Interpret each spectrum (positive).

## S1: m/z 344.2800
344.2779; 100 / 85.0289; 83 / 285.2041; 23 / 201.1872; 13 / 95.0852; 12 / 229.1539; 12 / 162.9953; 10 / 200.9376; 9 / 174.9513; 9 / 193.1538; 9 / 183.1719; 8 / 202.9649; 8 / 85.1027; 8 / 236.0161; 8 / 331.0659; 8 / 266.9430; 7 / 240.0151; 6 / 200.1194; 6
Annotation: Composition C19H38NO4+; not identified further. Class: Fatty Acyls. tR 6.4 min.
Peaks: 344.2779 precursor; 285.2041 C16H29O4+ (loss of C3H9N); 95.0852 C7H11+; 85.0289 C4H5O2+

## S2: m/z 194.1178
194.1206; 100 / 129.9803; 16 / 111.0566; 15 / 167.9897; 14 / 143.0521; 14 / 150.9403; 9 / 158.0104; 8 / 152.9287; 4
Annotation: No confident match or formula. tR 5.4 min.

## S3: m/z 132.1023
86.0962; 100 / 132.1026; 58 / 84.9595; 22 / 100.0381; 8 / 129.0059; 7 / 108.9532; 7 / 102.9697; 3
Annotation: Likely formula C6H13NO2 ([M+H]+, ion C6H14NO2+). Class: Carboxylic acids and derivatives. tR 0.8 min.
Possible structures for C6H13NO2 [M+H]+ (probability): Leucine, CC(C)CC(N)C(=O)O 48%; Isoleucine, CCC(C)C(N)C(=O)O 7%; other 45%
Peaks: 132.1026 precursor; 86.0962 C5H12N+ (loss of CH2O2)

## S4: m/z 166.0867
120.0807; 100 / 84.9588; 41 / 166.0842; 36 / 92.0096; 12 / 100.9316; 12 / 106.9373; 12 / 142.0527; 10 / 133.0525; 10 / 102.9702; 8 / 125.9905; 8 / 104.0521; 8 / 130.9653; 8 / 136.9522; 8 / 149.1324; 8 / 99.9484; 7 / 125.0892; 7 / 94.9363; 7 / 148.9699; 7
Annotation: Likely formula C9H11NO2 ([M+H]+, ion C9H12NO2+). tR 1.7 min.
Possible structures for C9H11NO2 [M+H]+ (probability): Phenylalanine, NC(Cc1ccccc1)C(=O)O 7%; CC1Cc2c[nH]cc2C1C(=O)O 3%; 4-ethenyl-5-methyl-3,4-dihydropyridine-6-carboxylic acid, C=CC1CC=NC(C(=O)O)=C1C 3%; other 87%
Peaks: 166.0842 precursor; 120.0807 C8H10N+ (loss of CH2O2)

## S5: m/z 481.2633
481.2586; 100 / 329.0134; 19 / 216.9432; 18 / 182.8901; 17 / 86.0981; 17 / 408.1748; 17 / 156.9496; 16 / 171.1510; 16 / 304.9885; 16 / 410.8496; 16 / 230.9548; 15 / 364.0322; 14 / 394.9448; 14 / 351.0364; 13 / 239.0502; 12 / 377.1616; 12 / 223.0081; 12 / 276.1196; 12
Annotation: No confident match or formula. tR 3.1 min.

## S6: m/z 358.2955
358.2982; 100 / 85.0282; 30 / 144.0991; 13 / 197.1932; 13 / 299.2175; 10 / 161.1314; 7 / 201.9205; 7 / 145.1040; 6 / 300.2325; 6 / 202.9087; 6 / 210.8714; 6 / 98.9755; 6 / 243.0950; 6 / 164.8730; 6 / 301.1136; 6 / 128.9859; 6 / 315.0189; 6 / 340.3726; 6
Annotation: Unknown. tR 6.7 min.

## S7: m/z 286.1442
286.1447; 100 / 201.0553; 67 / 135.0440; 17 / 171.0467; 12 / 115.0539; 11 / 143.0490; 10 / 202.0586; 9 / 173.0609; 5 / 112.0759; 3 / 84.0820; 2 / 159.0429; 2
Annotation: [M+H]+, C17H19NO3, O=C(C=CC=Cc1ccc2c(c1)OCO2)N1CCCCC1, Piperine [level 2]. (Alkaloids and derivatives). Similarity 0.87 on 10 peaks. tR 6.4 min.
Peaks: 286.1447 precursor; 201.0553 C12H9O3+ (piece *C(=O)C=CC=Cc1ccc2c(c1)OCO2); 159.0429 C10H7O2+; 143.0490 C10H7O+; 135.0440 C8H7O2+; 115.0539 C9H7+; 112.0759 C6H10NO+ (piece *C(=O)N1CCCCC1)

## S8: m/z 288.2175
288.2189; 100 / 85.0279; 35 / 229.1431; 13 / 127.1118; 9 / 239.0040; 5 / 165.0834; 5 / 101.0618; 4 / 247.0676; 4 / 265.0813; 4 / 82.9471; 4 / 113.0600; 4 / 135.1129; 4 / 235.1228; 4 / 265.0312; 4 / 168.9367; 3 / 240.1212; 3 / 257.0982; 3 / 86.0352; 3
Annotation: Composition C15H30NO4+; not identified further. Class: Fatty Acyls. tR 4.4 min.
Peaks: 288.2189 precursor; 229.1431 C12H21O4+ (loss of C3H9N); 127.1118 C8H15O+; 113.0600 C6H9O2+; 85.0279 C4H5O2+

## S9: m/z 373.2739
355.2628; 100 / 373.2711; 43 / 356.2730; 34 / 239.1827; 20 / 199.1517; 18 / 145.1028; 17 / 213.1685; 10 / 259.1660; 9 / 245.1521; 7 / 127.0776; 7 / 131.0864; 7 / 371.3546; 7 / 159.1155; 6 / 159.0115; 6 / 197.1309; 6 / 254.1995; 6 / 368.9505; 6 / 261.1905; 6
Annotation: Composition C24H37O3+; not identified further. Class: Steroids and steroid derivatives. tR 6.0 min.
Peaks: 373.2711 precursor; 356.2730 C24H36O2+•; 355.2628 C24H35O2+ (loss of H2O); 245.1521 C16H21O2+; 131.0864 C10H11+

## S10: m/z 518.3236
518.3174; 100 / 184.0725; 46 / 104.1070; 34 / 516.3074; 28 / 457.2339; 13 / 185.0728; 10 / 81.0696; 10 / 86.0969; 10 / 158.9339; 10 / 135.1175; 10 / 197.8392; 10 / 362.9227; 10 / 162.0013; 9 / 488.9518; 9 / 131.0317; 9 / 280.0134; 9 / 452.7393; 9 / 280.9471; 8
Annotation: Level 3: LPC 18:3 | C26H48NO7P | [M+H]+. tR 7.2 min.
Peaks: 184.0725 C5H15NO4P+; 135.1175 C10H15+; 104.1070 C5H14NO+; 86.0969 C5H12N+; 81.0696 C6H9+

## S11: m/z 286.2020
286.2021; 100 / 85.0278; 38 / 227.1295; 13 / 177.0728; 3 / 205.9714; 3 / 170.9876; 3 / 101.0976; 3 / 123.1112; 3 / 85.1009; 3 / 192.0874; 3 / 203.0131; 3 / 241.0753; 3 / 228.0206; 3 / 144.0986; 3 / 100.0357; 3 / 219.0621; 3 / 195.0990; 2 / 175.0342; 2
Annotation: Composition C15H28NO4+; not identified further. Class: Fatty Acyls. tR 3.8 min.
Peaks: 286.2021 precursor; 85.1009 C6H13+; 85.0278 C4H5O2+

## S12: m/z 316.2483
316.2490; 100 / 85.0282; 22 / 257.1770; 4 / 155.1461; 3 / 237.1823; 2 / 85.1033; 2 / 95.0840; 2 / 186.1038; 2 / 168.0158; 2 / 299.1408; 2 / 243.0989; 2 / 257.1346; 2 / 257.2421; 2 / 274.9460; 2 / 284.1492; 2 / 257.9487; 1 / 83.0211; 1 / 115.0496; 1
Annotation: Composition C17H34NO4+; not identified further. Class: Fatty Acyls. tR 5.5 min.
Peaks: 316.2490 precursor; 85.0282 C4H5O2+

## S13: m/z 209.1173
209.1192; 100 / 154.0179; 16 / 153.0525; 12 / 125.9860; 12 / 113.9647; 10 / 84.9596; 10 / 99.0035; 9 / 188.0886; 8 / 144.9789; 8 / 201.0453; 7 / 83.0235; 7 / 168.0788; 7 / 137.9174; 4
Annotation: Not annotated. tR 6.3 min.

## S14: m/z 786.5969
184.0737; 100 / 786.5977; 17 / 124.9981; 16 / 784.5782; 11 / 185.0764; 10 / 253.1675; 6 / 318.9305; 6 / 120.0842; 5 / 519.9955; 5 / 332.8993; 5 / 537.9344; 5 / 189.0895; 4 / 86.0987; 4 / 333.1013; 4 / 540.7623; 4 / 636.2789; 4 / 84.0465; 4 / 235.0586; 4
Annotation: Level 3: PC 36:2 | C44H84NO8P | [M+H]+. tR 7.6 min.
Peaks: 786.5977 precursor; 184.0737 C5H15NO4P+

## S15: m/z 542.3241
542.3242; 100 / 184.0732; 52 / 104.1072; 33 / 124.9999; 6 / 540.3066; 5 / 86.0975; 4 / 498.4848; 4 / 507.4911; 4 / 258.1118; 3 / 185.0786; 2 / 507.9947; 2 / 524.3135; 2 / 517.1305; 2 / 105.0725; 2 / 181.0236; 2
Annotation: Level 3: LPC 20:5 | C28H48NO7P | [M+H]+. tR 7.2 min.
Peaks: 542.3242 precursor; 258.1118 C15H16NO3+; 184.0732 C5H15NO4P+; 124.9999 C2H6O4P+; 104.1072 C5H14NO+; 86.0975 C5H12N+

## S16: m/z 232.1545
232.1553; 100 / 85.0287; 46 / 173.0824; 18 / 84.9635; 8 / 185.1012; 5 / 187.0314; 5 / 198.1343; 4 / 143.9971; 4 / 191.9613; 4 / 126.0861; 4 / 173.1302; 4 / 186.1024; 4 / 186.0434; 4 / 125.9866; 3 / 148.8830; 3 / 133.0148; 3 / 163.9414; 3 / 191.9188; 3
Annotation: Composition C11H22NO4+; not identified further. tR 1.8 min.
Peaks: 232.1553 precursor; 85.0287 C4H5O2+

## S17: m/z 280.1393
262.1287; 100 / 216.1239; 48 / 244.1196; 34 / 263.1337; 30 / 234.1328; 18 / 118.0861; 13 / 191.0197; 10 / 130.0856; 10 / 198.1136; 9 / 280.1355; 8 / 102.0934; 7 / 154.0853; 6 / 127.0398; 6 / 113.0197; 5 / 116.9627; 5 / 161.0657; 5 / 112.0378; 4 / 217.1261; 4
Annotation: Likely formula C11H21NO7 ([M+H]+, ion C11H22NO7+). Class: Carboxylic acids and derivatives. tR 0.4 min.
Possible structures for C11H21NO7 [M+H]+ (probability): N-(1-Deoxy-1-fructosyl)valine, CC(C)C(NCC1(O)OC(CO)C(O)C1O)C(=O)O 15%; CC(C)C(NCC(=O)C(O)C(O)C(O)CO)C(=O)O 8%; N-(1-deoxy-fructopyranos-1-yl)-valine betaine, CC(C)C(NCC1(O)OCC(O)C(O)C1O)C(=O)O 7%; other 70%
Peaks: 262.1287 C11H20NO6+ (loss of H2O); 234.1328 C10H20NO5+ (loss of CH2O2); 216.1239 C10H18NO4+ (loss of CH2O2 + H2O); 198.1136 C10H16NO3+ (loss of CH6O4); 154.0853 C8H12NO2+; 130.0856 C6H12NO2+; 127.0398 C6H7O3+; 118.0861 C5H12NO2+

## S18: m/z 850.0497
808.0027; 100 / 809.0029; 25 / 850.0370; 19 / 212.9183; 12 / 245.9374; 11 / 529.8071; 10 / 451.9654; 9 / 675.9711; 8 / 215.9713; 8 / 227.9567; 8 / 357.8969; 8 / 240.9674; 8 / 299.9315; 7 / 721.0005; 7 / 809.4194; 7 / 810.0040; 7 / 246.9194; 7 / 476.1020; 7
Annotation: Not annotated. tR 2.1 min.

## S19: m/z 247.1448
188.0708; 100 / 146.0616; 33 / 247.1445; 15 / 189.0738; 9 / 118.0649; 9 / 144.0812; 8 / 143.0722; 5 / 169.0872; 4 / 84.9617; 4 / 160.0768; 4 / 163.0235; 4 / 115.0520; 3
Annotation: Composition C14H19N2O2+; not identified further. tR 2.2 min.
Peaks: 247.1445 precursor; 188.0708 C11H10NO2+ (loss of C3H9N); 144.0812 C10H10N+; 118.0649 C8H8N+

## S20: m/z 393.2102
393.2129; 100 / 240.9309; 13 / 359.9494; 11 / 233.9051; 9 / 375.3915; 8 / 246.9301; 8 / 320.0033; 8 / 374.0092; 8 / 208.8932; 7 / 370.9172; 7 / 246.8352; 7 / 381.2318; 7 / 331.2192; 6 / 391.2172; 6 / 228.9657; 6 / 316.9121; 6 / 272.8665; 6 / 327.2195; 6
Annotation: No confident match or formula. tR 2.7 min.

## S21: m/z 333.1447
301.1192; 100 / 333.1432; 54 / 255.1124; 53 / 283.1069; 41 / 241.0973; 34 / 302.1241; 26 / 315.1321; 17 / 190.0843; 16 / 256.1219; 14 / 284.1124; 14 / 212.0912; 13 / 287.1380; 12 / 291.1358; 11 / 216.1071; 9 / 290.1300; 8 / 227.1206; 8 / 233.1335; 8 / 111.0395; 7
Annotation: Likely formula C17H20N2O5 ([M+H]+, ion C17H21N2O5+). tR 4.1 min.
Peaks: 333.1432 precursor; 315.1321 C17H19N2O4+ (loss of H2O); 301.1192 C16H17N2O4+ (loss of CH4O); 287.1380 C16H19N2O3+ (loss of CH2O2); 283.1069 C16H15N2O3+ (loss of CH6O2); 256.1219 C15H16N2O2+•; 255.1124 C15H15N2O2+ (loss of C2H6O3); 241.0973 C14H13N2O2+ (loss of C3H8O3); 212.0912 C10H14NO4+

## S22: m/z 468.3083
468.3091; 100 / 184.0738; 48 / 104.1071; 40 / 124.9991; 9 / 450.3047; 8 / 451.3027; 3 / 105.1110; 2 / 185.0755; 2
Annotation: Fragments are those of a lysophosphatidylcholine. Mass fits LPC 14:0, C22H46NO7P, as [M+H]+. tR 7.0 min.
Peaks: 468.3091 precursor; 184.0738 C5H15NO4P+; 124.9991 C2H6O4P+; 104.1071 C5H14NO+

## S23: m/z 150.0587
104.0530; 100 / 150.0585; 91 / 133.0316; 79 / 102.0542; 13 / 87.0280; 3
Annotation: [M+H]+ of C5H11NO2S: Methionine, CSCCC(N)C(=O)O. Class: Carboxylic acids and derivatives. tR 0.4 min.
Possible structures for C5H11NO2S [M+H]+ (probability): Methionine, CSCCC(N)C(=O)O 91%; other 9%
Peaks: 150.0585 precursor; 133.0316 C5H9O2S+ (loss of NH3); 104.0530 C4H10NS+ (loss of CH2O2); 102.0542 C4H8NO2+ (loss of CH4S)

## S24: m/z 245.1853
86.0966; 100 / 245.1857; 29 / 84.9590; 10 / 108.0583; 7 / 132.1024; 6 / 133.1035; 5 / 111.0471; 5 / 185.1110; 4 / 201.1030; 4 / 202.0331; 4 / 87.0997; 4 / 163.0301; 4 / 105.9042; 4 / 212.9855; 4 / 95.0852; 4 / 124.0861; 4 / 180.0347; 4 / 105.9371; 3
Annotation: Likely formula C12H24N2O3 ([M+H]+, ion C12H25N2O3+). Class: Carboxylic acids and derivatives. tR 2.6 min.
Possible structures for C12H24N2O3 [M+H]+ (probability): Leucylleucine, CC(C)CC(N)C(=O)NC(CC(C)C)C(=O)O 25%; H-Leu-Ile-OH, CCC(C)C(NC(=O)C(N)CC(C)C)C(=O)O 11%; H-Ile-Leu-OH, CCC(C)C(N)C(=O)NC(CC(C)C)C(=O)O 7%; Isoleucylisoleucine, CCC(C)C(N)C(=O)NC(C(=O)O)C(C)CC 4%; other 53%
Peaks: 245.1857 precursor; 132.1024 C6H14NO2+; 86.0966 C5H12N+

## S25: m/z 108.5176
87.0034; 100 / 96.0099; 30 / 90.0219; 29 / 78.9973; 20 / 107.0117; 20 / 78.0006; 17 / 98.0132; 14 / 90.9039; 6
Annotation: Unknown. tR 7.9 min.

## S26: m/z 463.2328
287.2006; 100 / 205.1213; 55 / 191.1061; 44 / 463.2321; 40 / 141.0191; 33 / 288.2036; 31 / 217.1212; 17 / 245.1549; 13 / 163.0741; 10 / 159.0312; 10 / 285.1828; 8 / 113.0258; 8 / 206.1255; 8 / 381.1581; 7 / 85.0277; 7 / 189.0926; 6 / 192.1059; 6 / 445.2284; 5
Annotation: Composition C25H35O8+; not identified further. tR 6.3 min.
Peaks: 463.2321 precursor; 287.2006 C19H27O2+; 285.1828 C19H25O2+; 245.1549 C16H21O2+; 217.1212 C14H17O2+; 205.1213 C13H17O2+; 191.1061 C12H15O2+; 141.0191 C6H5O4+; 85.0277 C4H5O2+

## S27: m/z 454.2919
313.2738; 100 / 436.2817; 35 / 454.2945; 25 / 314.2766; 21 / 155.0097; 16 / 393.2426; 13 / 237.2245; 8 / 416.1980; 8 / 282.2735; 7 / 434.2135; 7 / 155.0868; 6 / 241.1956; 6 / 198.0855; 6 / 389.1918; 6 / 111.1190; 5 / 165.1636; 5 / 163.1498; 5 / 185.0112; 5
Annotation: LPE 16:0, C21H44NO7P, [M+H]+; lysophosphatidylethanolamine by its class-specific fragments. tR 7.7 min.
Peaks: 454.2945 precursor; 436.2817 C21H43NO6P+ (loss of H2O); 313.2738 C19H37O3+; 241.1956 C18H25+; 165.1636 C12H21+; 155.0097 C3H8O5P+

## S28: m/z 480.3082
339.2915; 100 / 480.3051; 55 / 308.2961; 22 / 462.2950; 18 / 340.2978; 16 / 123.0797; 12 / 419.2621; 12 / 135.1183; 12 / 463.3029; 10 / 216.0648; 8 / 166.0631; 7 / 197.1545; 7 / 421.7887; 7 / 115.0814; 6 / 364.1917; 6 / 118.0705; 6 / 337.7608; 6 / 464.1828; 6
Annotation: [M+H]+ of LPE 18:1, C23H46NO7P (rule-based lipid annotation). tR 7.9 min.
Peaks: 480.3051 precursor; 462.2950 C23H45NO6P+ (loss of H2O); 339.2915 C21H39O3+; 308.2961 C20H38NO+; 197.1545 C12H21O2+; 123.0797 C8H11O+

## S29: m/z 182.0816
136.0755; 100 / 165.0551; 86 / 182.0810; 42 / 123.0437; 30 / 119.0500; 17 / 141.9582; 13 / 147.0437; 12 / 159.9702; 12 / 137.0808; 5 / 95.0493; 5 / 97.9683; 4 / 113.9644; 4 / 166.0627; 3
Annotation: [M+H]+ of Tyrosine (C9H11NO3); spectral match. NC(Cc1ccc(O)cc1)C(=O)O. Belongs to Carboxylic acids and derivatives. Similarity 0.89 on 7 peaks. tR 0.6 min.
Peaks: 182.0810 precursor; 165.0551 C9H9O3+ (loss of NH3); 147.0437 C9H7O2+ (loss of H2O + NH3); 136.0755 C8H10NO+ (loss of CH2O2); 123.0437 C7H7O2+ (loss of C2H5NO); 119.0500 C8H7O+ (loss of CH5NO2); 95.0493 C6H7O+ (loss of C3H5NO2)

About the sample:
Species: Homo sapiens
Acquired on: maXis 4G
Preparation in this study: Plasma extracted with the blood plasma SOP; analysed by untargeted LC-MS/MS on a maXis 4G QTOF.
Material: blood plasma
Clinical group: healthy
Title: Nobel twin study blood plasma
Tags: blood, serum, twins, NAFLD, Cirrhosis
MassIVE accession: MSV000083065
